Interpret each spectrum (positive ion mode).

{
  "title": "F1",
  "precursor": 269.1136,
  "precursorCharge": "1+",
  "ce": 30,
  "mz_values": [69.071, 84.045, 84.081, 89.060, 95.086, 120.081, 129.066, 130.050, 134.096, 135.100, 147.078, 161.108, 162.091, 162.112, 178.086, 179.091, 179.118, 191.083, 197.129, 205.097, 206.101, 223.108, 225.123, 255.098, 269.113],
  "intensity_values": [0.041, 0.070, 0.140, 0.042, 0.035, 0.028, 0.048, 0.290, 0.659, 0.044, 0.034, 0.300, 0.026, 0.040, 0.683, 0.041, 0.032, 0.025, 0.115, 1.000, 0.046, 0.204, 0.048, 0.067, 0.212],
  "annotation": ["C5H9+", "C4H6NO+ loss of C8H11NO4", "C5H10N+ loss of C7H7NO5", "C4H9O2+ loss of C8H8N2O3", "", "", "C5H9N2O2+ loss of C7H8O3", "C5H8NO3+ loss of C7H9NO2", "C9H12N+ loss of C3H5NO5", "", "", "C10H13N2+ loss of C2H4O5", "", "", "C10H12NO2+ loss of C2H5NO3", "", "", "", "C10H17N2O2+ loss of C2O3", "C11H13N2O2+ loss of CH2O2 + H2O", "", "C11H15N2O3+ loss of CH2O2", "C11H17N2O3+ loss of CO2", "C11H15N2O5+ loss of CH2", "precursor"]
}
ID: C12H17N2O5+; most likely C12H16N2O5 as [M+H]+. No structure assigned. Class: Carboxylic acids and derivatives. Estimated probability 0.97. Retention time: 320 s.
Chance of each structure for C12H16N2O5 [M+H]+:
0.18 NC(CCCCn1c(C=O)ccc1C(=O)O)C(=O)O (in silico)
0.82 other

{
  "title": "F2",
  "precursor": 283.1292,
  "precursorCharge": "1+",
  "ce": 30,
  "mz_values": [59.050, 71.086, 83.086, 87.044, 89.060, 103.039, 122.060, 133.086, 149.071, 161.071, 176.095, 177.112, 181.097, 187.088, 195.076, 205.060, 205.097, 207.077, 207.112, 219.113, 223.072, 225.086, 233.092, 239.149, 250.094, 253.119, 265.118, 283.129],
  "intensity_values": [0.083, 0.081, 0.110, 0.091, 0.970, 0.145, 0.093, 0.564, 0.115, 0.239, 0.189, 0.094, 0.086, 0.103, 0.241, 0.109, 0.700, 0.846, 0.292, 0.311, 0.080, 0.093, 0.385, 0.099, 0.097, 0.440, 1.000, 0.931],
  "annotation": ["C3H7O+", "C5H11+", "C6H11+", "C4H7O2+ loss of C9H12N2O3", "C4H9O2+ loss of C9H10N2O3", "C4H7O3+ loss of C9H12N2O2", "C7H8NO+ loss of C6H11NO4", "", "C8H9N2O+ loss of C5H10O4", "C9H9N2O+ loss of C4H10O4", "C10H12N2O+•", "", "C9H13N2O2+ loss of C4H6O3", "C11H11N2O+ loss of C2H8O4", "C9H11N2O3+ loss of C4H8O2", "C10H9N2O3+ loss of C3H10O2", "C11H13N2O2+ loss of C2H6O3", "C10H11N2O3+ loss of C3H8O2", "C11H15N2O2+ loss of C2H4O3", "C12H15N2O2+ loss of CH2O2 + H2O", "C10H11N2O4+ loss of C3H8O", "C10H13N2O4+ loss of C3H6O", "C12H13N2O3+ loss of CH6O2", "", "", "C12H17N2O4+ loss of CH2O", "C13H17N2O4+ loss of H2O", "precursor"]
}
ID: Tentative composition C13H19N2O5+. Estimated probability 0.82. Retention time: 320 s.

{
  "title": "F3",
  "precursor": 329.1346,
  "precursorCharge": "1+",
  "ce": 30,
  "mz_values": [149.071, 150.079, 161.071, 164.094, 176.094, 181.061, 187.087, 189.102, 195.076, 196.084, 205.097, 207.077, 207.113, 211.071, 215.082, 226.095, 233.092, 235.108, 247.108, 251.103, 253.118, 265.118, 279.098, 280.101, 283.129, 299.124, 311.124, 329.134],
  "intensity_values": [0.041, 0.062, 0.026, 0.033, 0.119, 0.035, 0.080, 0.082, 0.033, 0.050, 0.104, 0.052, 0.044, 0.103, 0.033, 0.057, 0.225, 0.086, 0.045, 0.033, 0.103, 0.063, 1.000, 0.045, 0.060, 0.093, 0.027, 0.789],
  "annotation": ["C8H9N2O+ loss of C6H12O6", "", "", "", "C10H12N2O+•", "", "C11H11N2O+ loss of C3H10O6", "C11H13N2O+ loss of C3H8O6", "", "", "C11H13N2O2+ loss of C3H8O5", "C10H11N2O3+ loss of C4H10O4", "C11H15N2O2+ loss of C3H6O5", "C9H11N2O4+ loss of C5H10O3", "", "", "C12H13N2O3+ loss of C2H8O4", "C12H15N2O3+ loss of C2H6O4", "C13H15N2O3+ loss of CH6O4", "", "C12H17N2O4+ loss of C2H4O3", "C13H17N2O4+ loss of CH2O2 + H2O", "C13H15N2O5+ loss of CH6O2", "", "C13H19N2O5+ loss of CH2O2", "C13H19N2O6+ loss of CH2O", "", "precursor"]
}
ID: Ion formula C14H21N2O7+; adduct and structure open. Class: Carboxylic acids and derivatives. Estimated probability 0.97. Retention time: 320 s.

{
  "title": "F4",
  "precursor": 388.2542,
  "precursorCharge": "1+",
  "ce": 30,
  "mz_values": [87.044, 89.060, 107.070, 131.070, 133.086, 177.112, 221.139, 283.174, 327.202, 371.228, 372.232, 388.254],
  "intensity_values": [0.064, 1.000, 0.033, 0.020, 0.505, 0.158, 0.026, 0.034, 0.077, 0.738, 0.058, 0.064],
  "annotation": ["C4H7O2+", "C4H9O2+ from *CCOCCO", "", "", "", "C8H17O4+ from *CCOCCOCCOCCO", "", "", "C14H31O8+ from *OCCOCCOCCOCCOCCOCCOCCO", "C16H35O9+ loss of NH3", "", "precursor"]
}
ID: Octaethylene glycol, OCCOCCOCCOCCOCCOCCOCCOCCO; C16H34O9, [M+NH4]+. No standard was run. Class: Organooxygen compounds. Estimated probability 0.92. Retention time: 321 s.
Chance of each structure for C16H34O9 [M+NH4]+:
0.92 Octaethylene glycol, OCCOCCOCCOCCOCCOCCOCCOCCO
0.08 other

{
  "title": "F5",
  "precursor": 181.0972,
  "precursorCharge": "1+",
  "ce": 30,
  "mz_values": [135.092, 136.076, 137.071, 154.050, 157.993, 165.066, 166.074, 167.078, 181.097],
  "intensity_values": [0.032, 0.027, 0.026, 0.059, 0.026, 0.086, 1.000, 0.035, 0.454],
  "annotation": ["", "", "", "", "", "C8H9N2O2+ loss of CH4", "C8H10N2O2+•", "", "precursor"]
}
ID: Ion formula C9H13N2O2+; adduct and structure open. Estimated probability 0.99. Retention time: 321 s.

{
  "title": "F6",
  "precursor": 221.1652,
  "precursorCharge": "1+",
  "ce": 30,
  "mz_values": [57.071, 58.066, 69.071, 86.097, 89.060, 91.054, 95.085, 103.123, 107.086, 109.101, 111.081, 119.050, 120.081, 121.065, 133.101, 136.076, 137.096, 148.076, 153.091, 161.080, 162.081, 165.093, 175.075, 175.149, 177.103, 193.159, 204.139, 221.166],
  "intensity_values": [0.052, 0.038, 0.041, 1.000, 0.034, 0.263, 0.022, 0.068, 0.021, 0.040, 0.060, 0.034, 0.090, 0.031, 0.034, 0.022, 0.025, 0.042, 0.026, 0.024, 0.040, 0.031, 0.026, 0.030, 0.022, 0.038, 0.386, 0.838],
  "annotation": ["C4H9+ loss of C9H12N2O", "", "C5H9+ loss of C8H12N2O", "C5H12N+ loss of C8H9NO", "", "C7H7+ loss of C6H14N2O", "", "C5H15N2+ loss of C8H6O", "", "", "C7H11O+ loss of C6H10N2", "", "C8H10N+ loss of C5H11NO", "", "", "", "", "C9H10NO+ loss of C4H11N", "", "", "", "", "", "", "", "", "C13H18NO+ loss of NH3", "precursor"]
}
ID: C13H21N2O+; most likely C13H20N2O as [M+H]+. No structure assigned. Class: Benzene and substituted derivatives. Estimated probability 0.96. Retention time: 324 s.
Chance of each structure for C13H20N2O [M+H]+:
0.23 N-(5-aminopentyl)-2-phenylacetamide, NCCCCCNC(=O)Cc1ccccc1 (in silico)
0.77 other

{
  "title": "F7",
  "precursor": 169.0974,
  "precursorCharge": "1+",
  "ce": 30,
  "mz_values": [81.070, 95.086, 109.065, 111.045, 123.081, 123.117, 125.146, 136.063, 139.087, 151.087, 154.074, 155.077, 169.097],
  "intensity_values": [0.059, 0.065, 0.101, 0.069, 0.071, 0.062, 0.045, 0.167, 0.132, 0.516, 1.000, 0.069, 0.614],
  "annotation": ["C6H9+ loss of C2H4N2O2", "C7H11+ loss of CH2N2O2", "C7H9O+ loss of CH4N2O", "C6H7O2+ loss of C2H6N2", "", "", "", "C7H8N2O+•", "C7H11N2O+ loss of CH2O", "C8H11N2O+ loss of H2O", "C7H10N2O2+•", "", "precursor"]
}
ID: C8H13N2O2+; most likely C8H12N2O2 as [M+H]+. No structure assigned. Estimated probability 0.86. Retention time: 324 s.

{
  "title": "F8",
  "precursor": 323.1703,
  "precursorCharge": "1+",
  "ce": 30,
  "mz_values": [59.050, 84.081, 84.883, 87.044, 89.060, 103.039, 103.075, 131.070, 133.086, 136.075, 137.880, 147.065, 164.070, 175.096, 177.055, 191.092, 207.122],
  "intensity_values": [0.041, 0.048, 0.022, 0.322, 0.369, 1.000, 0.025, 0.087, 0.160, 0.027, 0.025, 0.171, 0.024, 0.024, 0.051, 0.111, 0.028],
  "annotation": ["C3H7O+", "", "", "C4H7O2+", "C4H9O2+", "C4H7O3+", "", "C6H11O3+ loss of C8H16O5", "", "", "", "C6H11O4+ loss of C8H16O4", "", "", "C10H9O3+ loss of C4H18O5", "C8H15O5+ loss of C6H12O3", ""]
}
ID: Ion formula C14H27O8+; adduct and structure open. Estimated probability 1.00. Retention time: 324 s.
Chance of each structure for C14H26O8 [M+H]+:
0.43 1,4,7,10,13,16,19-heptaoxacyclohenicosan-2-one, O=C1COCCOCCOCCOCCOCCOCCO1
0.57 other

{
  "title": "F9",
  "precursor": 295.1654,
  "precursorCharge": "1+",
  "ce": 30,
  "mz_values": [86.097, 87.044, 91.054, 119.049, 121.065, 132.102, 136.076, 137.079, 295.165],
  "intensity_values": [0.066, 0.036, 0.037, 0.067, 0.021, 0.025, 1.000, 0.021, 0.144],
  "annotation": ["C5H12N+", "", "", "C8H7O+ loss of C7H16N2O3", "", "", "C8H10NO+ loss of C7H13NO3", "", "precursor"]
}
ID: [M+H]+ of C15H22N2O4: H-Tyr-Leu-OH, CC(C)CC(NC(=O)C(N)Cc1ccc(O)cc1)C(=O)O, or an isomer much like it. Class: Carboxylic acids and derivatives. Estimated probability 0.94. Retention time: 325 s.
Chance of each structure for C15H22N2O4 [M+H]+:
0.40 H-Tyr-Leu-OH, CC(C)CC(NC(=O)C(N)Cc1ccc(O)cc1)C(=O)O
0.09 H-Tyr-Ile-OH, CCC(C)C(NC(=O)C(N)Cc1ccc(O)cc1)C(=O)O
0.51 other

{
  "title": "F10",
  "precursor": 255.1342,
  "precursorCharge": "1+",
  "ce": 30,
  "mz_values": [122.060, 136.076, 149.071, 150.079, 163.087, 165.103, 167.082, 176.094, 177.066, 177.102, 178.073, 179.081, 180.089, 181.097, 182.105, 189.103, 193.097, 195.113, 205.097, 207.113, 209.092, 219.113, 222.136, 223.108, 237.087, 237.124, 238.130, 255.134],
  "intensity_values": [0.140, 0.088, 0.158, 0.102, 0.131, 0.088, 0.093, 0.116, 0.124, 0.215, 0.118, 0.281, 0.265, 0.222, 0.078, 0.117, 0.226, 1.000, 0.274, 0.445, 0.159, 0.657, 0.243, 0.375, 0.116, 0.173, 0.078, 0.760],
  "annotation": ["C7H8NO+ loss of C5H11NO3", "C8H10NO+ loss of C4H9NO3", "C8H9N2O+ loss of C4H10O3", "C8H10N2O+•", "C9H11N2O+ loss of C3H8O3", "C9H13N2O+ loss of C3H6O3", "C8H11N2O2+ loss of C4H8O2", "C10H12N2O+•", "C9H9N2O2+ loss of C3H10O2", "C10H13N2O+ loss of C2H6O3", "C9H10N2O2+•", "C9H11N2O2+ loss of C3H8O2", "C9H12N2O2+•", "C9H13N2O2+ loss of C3H6O2", "", "C11H13N2O+ loss of CH6O3", "C10H13N2O2+ loss of C2H6O2", "C10H15N2O2+ loss of C2H4O2", "C11H13N2O2+ loss of CH6O2", "C11H15N2O2+ loss of CH4O2", "C10H13N2O3+ loss of C2H6O", "C12H15N2O2+ loss of 2 H2O", "", "C11H15N2O3+ loss of CH4O", "", "C12H17N2O3+ loss of H2O", "", "precursor"]
}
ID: Tentative composition C12H19N2O4+. Estimated probability 0.83. Retention time: 325 s.
Chance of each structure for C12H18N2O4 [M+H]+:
0.14 N-[3-(2,3-dihydroxypropylamino)-4-methoxyphenyl]acetamide, COc1ccc(NC(C)=O)cc1NCC(O)CO
0.86 other

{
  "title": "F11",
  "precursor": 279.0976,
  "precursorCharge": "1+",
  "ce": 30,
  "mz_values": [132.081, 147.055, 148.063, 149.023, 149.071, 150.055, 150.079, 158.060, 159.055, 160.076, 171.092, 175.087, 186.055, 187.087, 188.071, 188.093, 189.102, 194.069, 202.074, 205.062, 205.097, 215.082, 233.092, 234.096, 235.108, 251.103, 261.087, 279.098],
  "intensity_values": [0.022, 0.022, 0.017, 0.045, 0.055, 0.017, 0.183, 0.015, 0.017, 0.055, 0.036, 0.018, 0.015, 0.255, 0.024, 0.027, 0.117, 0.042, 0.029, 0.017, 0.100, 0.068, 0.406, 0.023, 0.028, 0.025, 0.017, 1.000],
  "annotation": ["C9H10N+ loss of C4H5NO5", "C8H7N2O+ loss of C5H8O4", "", "C8H5O3+ loss of C5H10N2O2", "C8H9N2O+ loss of C5H6O4", "C8H8NO2+ loss of C5H7NO3", "C8H10N2O+•", "", "C9H7N2O+ loss of C4H8O4", "C10H10NO+ loss of C3H5NO4", "C11H11N2+ loss of C2H4O5", "C10H11N2O+ loss of C3H4O4", "", "C11H11N2O+ loss of C2H4O4", "C11H10NO2+ loss of C2H5NO3", "", "C11H13N2O+ loss of C2H2O4", "C9H10N2O3+•", "", "", "C11H13N2O2+ loss of C2H2O3", "C12H11N2O2+ loss of CH2O2 + H2O", "C12H13N2O3+ loss of CH2O2", "", "C12H15N2O3+ loss of CO2", "C12H15N2O4+ loss of CO", "C13H13N2O4+ loss of H2O", "precursor"]
}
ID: Ion formula C13H15N2O5+; adduct and structure open. Class: Carboxylic acids and derivatives. Estimated probability 0.99. Retention time: 326 s.

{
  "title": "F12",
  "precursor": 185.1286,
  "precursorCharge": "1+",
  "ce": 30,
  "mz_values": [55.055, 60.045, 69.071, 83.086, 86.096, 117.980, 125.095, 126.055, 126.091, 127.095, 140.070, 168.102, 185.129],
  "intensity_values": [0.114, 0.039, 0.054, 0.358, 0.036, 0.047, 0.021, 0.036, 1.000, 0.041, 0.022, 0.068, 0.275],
  "annotation": ["C4H7+ loss of C5H10N2O2", "", "C5H9+ loss of C4H8N2O2", "C6H11+ loss of C3H6N2O2", "", "", "", "", "C7H12NO+ loss of C2H5NO", "", "", "C9H14NO2+ loss of NH3", "precursor"]
}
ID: C9H17N2O2+; most likely C9H16N2O2 as [M+H]+. No structure assigned. Estimated probability 0.76. Retention time: 326 s.

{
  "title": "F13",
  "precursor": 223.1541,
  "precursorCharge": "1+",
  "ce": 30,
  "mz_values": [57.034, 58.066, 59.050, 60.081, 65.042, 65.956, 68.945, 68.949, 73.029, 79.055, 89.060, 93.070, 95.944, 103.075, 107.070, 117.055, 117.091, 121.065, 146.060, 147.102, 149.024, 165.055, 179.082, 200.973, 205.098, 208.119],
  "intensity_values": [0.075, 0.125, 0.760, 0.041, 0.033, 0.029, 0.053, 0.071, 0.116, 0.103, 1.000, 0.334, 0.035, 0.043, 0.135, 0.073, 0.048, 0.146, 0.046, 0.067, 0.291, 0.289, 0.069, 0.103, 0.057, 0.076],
  "annotation": ["C3H5O+ loss of C7H18O4", "", "C3H7O+ loss of C7H16O4", "", "", "", "", "", "C3H5O2+ loss of C7H18O3", "C6H7+ loss of C4H16O5", "C4H9O2+ loss of C6H14O3", "C7H9+ loss of C3H14O5", "", "C5H11O2+ loss of C5H12O3", "C4H11O3+ loss of C6H12O2", "C5H9O3+ loss of C5H14O2", "C6H13O2+ loss of C4H10O3", "C8H9O+ loss of C2H14O4", "", "C7H15O3+ loss of C3H8O2", "", "", "", "", "", ""]
}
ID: C10H23O5+; most likely C10H22O5 as [M+H]+. No structure assigned. Class: Organooxygen compounds. Estimated probability 0.95. Retention time: 326 s.
Chance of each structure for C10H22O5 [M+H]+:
0.13 CC(O)COC(C)COCCOCCO (in silico)
0.04 2-[2-[2-(2-hydroxyethoxy)ethoxy]propoxy]propan-1-ol, CC(CO)OCC(C)OCCOCCO
0.04 Tetraglyme, COCCOCCOCCOCCOC
0.79 other

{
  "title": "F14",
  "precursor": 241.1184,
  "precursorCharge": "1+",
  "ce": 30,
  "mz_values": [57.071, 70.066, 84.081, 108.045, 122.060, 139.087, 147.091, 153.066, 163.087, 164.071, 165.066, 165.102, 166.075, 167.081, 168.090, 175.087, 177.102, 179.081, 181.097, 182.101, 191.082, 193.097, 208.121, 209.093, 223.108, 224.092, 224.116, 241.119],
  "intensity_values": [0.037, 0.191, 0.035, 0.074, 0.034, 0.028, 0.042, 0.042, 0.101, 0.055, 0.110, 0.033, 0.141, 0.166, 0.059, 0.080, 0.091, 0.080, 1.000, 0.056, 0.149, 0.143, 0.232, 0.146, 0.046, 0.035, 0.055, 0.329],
  "annotation": ["", "C4H8N+ loss of C7H9NO4", "", "C6H6NO+ loss of C5H11NO3", "", "", "C9H11N2+ loss of C2H6O4", "C7H9N2O2+ loss of C4H8O2", "C9H11N2O+ loss of C2H6O3", "C9H10NO2+ loss of C2H7NO2", "C8H9N2O2+ loss of C3H8O2", "", "C8H10N2O2+•", "C8H11N2O2+ loss of C3H6O2", "", "C10H11N2O+ loss of CH6O3", "C10H13N2O+ loss of CH2O2 + H2O", "C9H11N2O2+ loss of C2H6O2", "C9H13N2O2+ loss of C2H4O2", "", "C10H11N2O2+ loss of CH6O2", "C10H13N2O2+ loss of CH4O2", "", "C10H13N2O3+ loss of CH4O", "C11H15N2O3+ loss of H2O", "", "", "precursor"]
}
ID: Tentative composition C11H17N2O4+. Estimated probability 0.81. Retention time: 326 s.

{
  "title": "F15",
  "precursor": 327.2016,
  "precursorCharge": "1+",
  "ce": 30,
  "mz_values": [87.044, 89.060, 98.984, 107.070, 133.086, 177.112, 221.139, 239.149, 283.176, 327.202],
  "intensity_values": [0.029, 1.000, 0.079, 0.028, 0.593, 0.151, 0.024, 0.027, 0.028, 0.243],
  "annotation": ["", "C4H9O2+", "", "", "", "C8H17O4+ loss of C6H14O4", "", "", "", "precursor"]
}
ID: Ion formula C14H31O8+; adduct and structure open. Estimated probability 1.00. Retention time: 330 s.

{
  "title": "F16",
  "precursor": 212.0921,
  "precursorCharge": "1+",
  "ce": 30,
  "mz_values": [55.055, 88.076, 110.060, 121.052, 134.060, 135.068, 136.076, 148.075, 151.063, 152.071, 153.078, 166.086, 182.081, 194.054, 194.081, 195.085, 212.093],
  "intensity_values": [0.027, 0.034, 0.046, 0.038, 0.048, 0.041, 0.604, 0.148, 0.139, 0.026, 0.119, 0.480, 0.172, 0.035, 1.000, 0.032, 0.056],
  "annotation": ["", "", "C6H8NO+ loss of C4H6O3", "", "C8H8NO+ loss of C2H6O3", "", "C8H10NO+ loss of C2H4O3", "C9H10NO+ loss of CH2O2 + H2O", "C8H9NO2+•", "", "C8H11NO2+•", "C9H12NO2+ loss of CH2O2", "C9H12NO3+ loss of CH2O", "", "C10H12NO3+ loss of H2O", "", "precursor"]
}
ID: C10H14NO4+; most likely C10H13NO4 as [M+H]+. No structure assigned. Estimated probability 0.95. Retention time: 333 s.

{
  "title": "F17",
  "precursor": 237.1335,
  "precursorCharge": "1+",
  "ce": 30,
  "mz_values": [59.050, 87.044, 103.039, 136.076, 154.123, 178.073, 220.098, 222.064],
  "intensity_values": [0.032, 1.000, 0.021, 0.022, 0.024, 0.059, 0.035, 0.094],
  "annotation": ["", "C4H7O2+ loss of C6H14O4", "", "", "", "", "", ""]
}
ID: C10H21O6+; most likely C10H20O6 as [M+H]+. No structure assigned. Estimated probability 0.97. Retention time: 334 s.

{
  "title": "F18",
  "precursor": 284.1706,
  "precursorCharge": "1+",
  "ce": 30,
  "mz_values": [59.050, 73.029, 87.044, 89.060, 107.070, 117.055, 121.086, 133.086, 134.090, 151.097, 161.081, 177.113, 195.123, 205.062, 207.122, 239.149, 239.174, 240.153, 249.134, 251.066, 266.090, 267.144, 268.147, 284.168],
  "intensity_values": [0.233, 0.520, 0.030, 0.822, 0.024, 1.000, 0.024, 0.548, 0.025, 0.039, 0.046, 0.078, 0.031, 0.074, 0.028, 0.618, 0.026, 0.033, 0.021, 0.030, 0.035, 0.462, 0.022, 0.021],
  "annotation": ["C3H7O+", "C3H5O2+", "", "C4H9O2+ loss of C7H17NO5", "", "C5H9O3+ loss of C6H17NO4", "", "", "", "", "", "C8H17O4+ loss of C3H9NO3", "", "", "", "C10H23O6+ loss of CH3NO", "", "", "", "", "", "C11H23O7+ loss of NH3", "", "precursor"]
}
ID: Ion formula C11H26NO7+; adduct and structure open. Estimated probability 1.00. Retention time: 334 s.

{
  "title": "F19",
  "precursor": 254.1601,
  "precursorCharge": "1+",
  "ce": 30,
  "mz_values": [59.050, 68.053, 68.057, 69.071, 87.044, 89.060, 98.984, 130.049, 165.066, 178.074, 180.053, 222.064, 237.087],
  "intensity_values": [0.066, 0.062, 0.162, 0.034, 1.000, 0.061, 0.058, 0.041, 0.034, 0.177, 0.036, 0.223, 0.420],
  "annotation": ["C3H7O+ loss of C7H17NO5", "", "", "", "C4H7O2+ loss of C6H17NO4", "C4H9O2+ loss of C6H15NO4", "", "", "", "", "", "", ""]
}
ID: Ion formula C10H24NO6+; adduct and structure open. This ion alone may not settle the call. Estimated probability 0.98. Retention time: 334 s.

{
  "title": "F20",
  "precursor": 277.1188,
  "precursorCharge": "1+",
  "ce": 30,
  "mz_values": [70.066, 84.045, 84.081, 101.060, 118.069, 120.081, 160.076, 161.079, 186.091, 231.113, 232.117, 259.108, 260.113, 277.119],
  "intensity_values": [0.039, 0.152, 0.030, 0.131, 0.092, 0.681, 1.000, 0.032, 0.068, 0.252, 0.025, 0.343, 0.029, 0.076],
  "annotation": ["", "C4H6NO+ loss of C10H11NO3", "", "C5H9O2+ loss of C9H8N2O2", "", "C8H10N+ loss of C6H7NO4", "C10H10NO+ loss of C4H7NO3", "", "C12H12NO+ loss of C2H5NO3", "C13H15N2O2+ loss of CH2O2", "", "C14H15N2O3+ loss of H2O", "", "precursor"]
}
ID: C14H17N2O4+; most likely C14H16N2O4 as [M+H]+. No structure assigned. Class: Carboxylic acids and derivatives. Estimated probability 0.84. Retention time: 337 s.
Chance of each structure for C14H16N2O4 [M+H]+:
0.17 3-(5-benzyl-3,6-dioxopiperazin-2-yl)propanoic acid, O=C(O)CCC1NC(=O)C(Cc2ccccc2)NC1=O
0.83 other

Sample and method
Acquired on: Thermo Scientific Q Exactive Plus
